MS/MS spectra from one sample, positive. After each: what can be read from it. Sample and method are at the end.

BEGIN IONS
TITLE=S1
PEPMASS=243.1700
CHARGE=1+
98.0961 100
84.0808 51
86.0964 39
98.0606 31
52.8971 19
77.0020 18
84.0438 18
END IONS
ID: Composition C12H23N2O3+; not identified further. Estimated probability 0.96. Eluted at 18.4 min. CE 50.

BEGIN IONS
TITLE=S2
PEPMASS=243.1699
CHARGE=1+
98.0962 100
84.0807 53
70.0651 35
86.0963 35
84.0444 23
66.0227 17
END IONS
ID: Composition C12H23N2O3+; not identified further. Estimated probability 0.96. Eluted at 18.3 min. CE 50.

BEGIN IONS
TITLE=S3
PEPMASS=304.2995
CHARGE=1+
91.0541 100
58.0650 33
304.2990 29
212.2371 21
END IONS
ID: Benzododecinium, CCCCCCCCCCCC[N+](C)(C)Cc1ccccc1 or a close isomer (C21H38N, [M]+). Likely class: Benzene and substituted derivatives. Estimated probability 0.97. Eluted at 18.3 min. CE 50.
Ranked candidates for C21H38N [M]+: Benzododecinium, CCCCCCCCCCCC[N+](C)(C)Cc1ccccc1, p=97%; none of these, p=3%

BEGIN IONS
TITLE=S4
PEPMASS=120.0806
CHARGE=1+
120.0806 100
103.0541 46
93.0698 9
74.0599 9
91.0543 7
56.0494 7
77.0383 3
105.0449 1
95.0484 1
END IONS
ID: Composition C8H10N+; not identified further. May be an in-source fragment. Estimated probability 1.00. Eluted at 18.4 min. CE 50.

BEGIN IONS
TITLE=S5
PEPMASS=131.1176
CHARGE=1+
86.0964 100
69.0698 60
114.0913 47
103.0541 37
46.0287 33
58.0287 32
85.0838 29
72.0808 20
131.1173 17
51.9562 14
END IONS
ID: C6H15N2O+; most likely C6H14N2O as [M+H]+. No structure assigned. Likely class: Carboxylic acids and derivatives. Estimated probability 0.97. Eluted at 18.4 min. CE 50.
Ranked candidates for C6H14N2O [M+H]+: N-(5-aminopentyl)formamide, NCCCCCNC=O, p=45%; none of these, p=55%

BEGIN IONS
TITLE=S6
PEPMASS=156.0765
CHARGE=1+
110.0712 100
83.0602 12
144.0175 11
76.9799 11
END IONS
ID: Composition C6H10N3O2+; not identified further. Estimated probability 1.00. Eluted at 18.3 min. CE 50.

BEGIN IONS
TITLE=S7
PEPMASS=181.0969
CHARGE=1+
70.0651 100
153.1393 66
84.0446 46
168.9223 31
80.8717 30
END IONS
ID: Composition C9H13N2O2+; not identified further. Estimated probability 0.97. Eluted at 18.3 min. CE 50.

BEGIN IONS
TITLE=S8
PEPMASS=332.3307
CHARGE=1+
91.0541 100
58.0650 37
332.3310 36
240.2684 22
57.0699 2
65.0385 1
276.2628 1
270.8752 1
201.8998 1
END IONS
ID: Composition C23H42N+; not identified further. Likely class: Benzene and substituted derivatives. Estimated probability 1.00. Eluted at 18.4 min. CE 50.

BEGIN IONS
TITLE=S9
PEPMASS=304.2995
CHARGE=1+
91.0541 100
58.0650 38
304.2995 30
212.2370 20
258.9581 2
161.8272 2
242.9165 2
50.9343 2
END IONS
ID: Composition C21H38N+; not identified further. Likely class: Benzene and substituted derivatives. Estimated probability 1.00. Eluted at 18.4 min. CE 50.

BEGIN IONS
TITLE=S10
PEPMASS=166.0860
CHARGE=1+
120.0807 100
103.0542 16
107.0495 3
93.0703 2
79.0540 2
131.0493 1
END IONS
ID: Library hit: Phenylalanine; C9H11NO2; [M+H]+; NC(Cc1ccccc1)C(=O)O. Stereochemistry is not determined. Compound class: Organic acids and derivatives > Carboxylic acids and derivatives. Eluted at 18.3 min. CE 50.

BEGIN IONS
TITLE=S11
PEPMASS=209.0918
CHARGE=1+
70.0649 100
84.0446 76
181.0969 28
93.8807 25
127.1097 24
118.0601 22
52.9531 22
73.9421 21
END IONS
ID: Composition C10H13N2O3+; not identified further. Likely class: Carboxylic acids and derivatives. Estimated probability 1.00. Eluted at 18.3 min. CE 50.
Ranked candidates: 1,7-diazatricyclo[7.3.0.03,7]dodecane-2,6,8-trione, O=C1C2CCC(=O)N2C(=O)C2CCCN12 as [M+H]+, p=21%; Cyclo(Pro-Glu), O=C(O)CCC1NC(=O)C2CCCN2C1=O as [M+H-H2O]+, p=10%; PyroGlu-Pro, O=C1CCC(C(=O)N2CCCC2C(=O)O)N1 as [M+H-H2O]+, p=6%; none of these, p=63%

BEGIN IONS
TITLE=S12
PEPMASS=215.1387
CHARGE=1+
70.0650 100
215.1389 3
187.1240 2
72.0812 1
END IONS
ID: C10H19N2O3+; most likely C10H18N2O3 as [M+H]+. No structure assigned. Likely class: Carboxylic acids and derivatives. Estimated probability 0.99. Eluted at 18.4 min. CE 50.
Ranked candidates for C10H18N2O3 [M+H]+: H-Pro-Val-OH, CC(C)C(NC(=O)C1CCCN1)C(=O)O, p=41%; none of these, p=59%

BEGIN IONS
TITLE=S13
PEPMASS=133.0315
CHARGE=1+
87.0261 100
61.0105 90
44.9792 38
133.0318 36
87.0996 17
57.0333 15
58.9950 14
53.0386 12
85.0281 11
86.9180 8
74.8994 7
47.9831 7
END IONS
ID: Composition C5H9O2S+; not identified further. Estimated probability 1.00. Eluted at 18.4 min. CE 50.

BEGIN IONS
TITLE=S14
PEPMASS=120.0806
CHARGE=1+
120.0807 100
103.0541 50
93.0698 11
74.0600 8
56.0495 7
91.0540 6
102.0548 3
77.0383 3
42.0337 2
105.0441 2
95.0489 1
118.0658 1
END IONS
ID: Composition C8H10N+; not identified further. May be an in-source fragment. Estimated probability 1.00. Eluted at 18.3 min. CE 50.

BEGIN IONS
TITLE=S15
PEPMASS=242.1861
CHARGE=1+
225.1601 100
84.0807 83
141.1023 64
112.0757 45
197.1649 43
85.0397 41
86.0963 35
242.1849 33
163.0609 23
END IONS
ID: Composition C12H24N3O2+; not identified further. Estimated probability 0.98. Eluted at 18.4 min. CE 50.

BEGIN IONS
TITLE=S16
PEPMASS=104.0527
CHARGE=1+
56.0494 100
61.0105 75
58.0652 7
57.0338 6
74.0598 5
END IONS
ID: Composition C4H10NS+; not identified further. May be an in-source fragment. Estimated probability 1.00. Eluted at 18.4 min. CE 50.

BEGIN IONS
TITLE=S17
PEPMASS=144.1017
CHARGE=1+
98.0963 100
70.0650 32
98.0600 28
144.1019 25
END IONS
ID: Composition C7H14NO2+; not identified further. Estimated probability 1.00. Eluted at 18.4 min. CE 50.

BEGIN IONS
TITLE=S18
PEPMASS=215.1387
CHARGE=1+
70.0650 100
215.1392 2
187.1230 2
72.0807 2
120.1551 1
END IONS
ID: C10H19N2O3+; most likely C10H18N2O3 as [M+H]+. No structure assigned. Likely class: Carboxylic acids and derivatives. Estimated probability 0.99. Eluted at 18.3 min. CE 50.
Ranked candidates for C10H18N2O3 [M+H]+: H-Pro-Val-OH, CC(C)C(NC(=O)C1CCCN1)C(=O)O, p=41%; none of these, p=59%

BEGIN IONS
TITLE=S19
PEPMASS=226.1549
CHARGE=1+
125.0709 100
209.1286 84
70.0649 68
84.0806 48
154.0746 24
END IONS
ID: C11H20N3O2+; most likely C11H19N3O2 as [M+H]+. No structure assigned. Likely class: Carboxylic acids and derivatives. Estimated probability 0.82. Eluted at 18.4 min. CE 50.
Ranked candidates for C11H19N3O2 [M+H]+: NCCCCC1NC(=O)C2CCCN2C1=O, p=30%; none of these, p=70%

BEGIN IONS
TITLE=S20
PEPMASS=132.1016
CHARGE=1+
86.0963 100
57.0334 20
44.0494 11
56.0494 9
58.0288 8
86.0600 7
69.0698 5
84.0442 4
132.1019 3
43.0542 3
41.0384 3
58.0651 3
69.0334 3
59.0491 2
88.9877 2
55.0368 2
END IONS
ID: Level 3: C6H13NO2 | [M+H]+ | Leucine or isomer | CC(C)CC(N)C(=O)O. (Organic acids and derivatives > Carboxylic acids and derivatives). Eluted at 18.3 min. CE 50.

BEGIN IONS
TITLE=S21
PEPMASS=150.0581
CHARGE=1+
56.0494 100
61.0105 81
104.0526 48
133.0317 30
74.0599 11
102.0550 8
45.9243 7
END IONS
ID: Putatively Methionine (C5H11NO2S, [M+H]+): C(CC(N)C(=O)O)SC A positional isomer or stereoisomer could give the same spectrum. Belongs to Organic acids and derivatives / Carboxylic acids and derivatives. Eluted at 18.3 min. CE 50.

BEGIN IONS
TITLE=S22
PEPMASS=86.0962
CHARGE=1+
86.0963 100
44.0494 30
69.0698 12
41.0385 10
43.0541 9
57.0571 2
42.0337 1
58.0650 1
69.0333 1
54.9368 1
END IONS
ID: Composition C5H12N+; not identified further. Estimated probability 1.00. Eluted at 18.4 min. CE 50.

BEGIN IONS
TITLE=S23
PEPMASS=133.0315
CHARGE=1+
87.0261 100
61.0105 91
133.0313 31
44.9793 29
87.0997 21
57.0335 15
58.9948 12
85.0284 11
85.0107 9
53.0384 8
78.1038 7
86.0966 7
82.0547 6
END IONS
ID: Composition C5H9O2S+; not identified further. Estimated probability 1.00. Eluted at 18.3 min. CE 50.

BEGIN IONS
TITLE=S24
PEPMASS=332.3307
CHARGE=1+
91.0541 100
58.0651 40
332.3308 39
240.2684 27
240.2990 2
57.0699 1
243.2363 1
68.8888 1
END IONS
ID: Composition C23H42N+; not identified further. Likely class: Benzene and substituted derivatives. Estimated probability 1.00. Eluted at 18.3 min. CE 50.

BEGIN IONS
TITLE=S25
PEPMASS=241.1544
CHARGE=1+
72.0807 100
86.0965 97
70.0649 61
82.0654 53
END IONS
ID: Composition C12H21N2O3+; not identified further. Likely class: Carboxylic acids and derivatives. Estimated probability 1.00. Eluted at 18.4 min. CE 50.

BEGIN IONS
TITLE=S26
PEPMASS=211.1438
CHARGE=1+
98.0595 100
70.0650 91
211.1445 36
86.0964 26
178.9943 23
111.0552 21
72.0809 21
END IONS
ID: Composition C11H19N2O2+; not identified further. Likely class: Carboxylic acids and derivatives. Estimated probability 1.00. Eluted at 18.3 min. CE 50.

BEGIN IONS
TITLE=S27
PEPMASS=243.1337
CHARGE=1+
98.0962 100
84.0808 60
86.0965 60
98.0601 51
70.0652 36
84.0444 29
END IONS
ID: Composition C11H19N2O4+; not identified further. Estimated probability 0.99. Eluted at 18.4 min. CE 50.

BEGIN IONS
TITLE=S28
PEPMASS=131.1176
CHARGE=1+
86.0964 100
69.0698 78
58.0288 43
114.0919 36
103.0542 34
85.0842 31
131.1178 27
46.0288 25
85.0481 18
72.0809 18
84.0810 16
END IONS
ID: C6H15N2O+; most likely C6H14N2O as [M+H]+. No structure assigned. Likely class: Carboxylic acids and derivatives. Estimated probability 0.97. Eluted at 18.3 min. CE 50.
Ranked candidates for C6H14N2O [M+H]+: N-(5-aminopentyl)formamide, NCCCCCNC=O, p=45%; none of these, p=55%

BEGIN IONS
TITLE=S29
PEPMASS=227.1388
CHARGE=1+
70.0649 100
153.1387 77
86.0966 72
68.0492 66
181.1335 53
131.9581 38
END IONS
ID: C11H19N2O3+; most likely C11H18N2O3 as [M+H]+. No structure assigned. Likely class: Carboxylic acids and derivatives. Estimated probability 0.92. Eluted at 18.3 min. CE 50.

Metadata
Source: Escherichia coli
Mass spectrometer: Thermo Orbitrap Exploris 240
Time: 2 h
Treatment: untreated growth control
Strain: clinical isolate
Material: culture supernatant
This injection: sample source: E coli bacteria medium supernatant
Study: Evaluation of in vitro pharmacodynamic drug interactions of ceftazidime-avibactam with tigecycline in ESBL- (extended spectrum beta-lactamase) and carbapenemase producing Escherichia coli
